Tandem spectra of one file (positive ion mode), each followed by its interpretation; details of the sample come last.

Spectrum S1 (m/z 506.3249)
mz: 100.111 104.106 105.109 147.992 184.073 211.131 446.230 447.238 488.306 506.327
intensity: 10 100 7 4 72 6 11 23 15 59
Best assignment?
Fragments: 184.073 C5H15NO4P+, 104.106 C5H14NO+, 100.111 C6H14N+. Fragments are those of a lysophosphatidylcholine. Mass fits LPC 17:2, C25H48NO7P, as [M+H]+.

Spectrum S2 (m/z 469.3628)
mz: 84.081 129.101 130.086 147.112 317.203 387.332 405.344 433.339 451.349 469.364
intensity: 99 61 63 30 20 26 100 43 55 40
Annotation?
Fragment formulas: 147.112 C6H15N2O2+, 130.086 C6H12NO2+, 84.081 C5H10N+. Likely formula C26H48N2O5 ([M+H]+, ion C26H49N2O5+). Likely class: Carboxylic acids and derivatives. Estimated probability 0.93.

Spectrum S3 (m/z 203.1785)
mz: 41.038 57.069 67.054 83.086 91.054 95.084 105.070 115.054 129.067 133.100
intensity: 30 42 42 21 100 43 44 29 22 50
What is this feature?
Ion formula C15H23+; adduct and structure open. Estimated probability 0.98.

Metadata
Source: Homo sapiens
Acquired on: 6545 Q-TOF LC/MS
Title: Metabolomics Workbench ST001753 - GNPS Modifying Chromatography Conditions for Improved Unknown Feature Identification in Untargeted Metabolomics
Keywords: GNPS
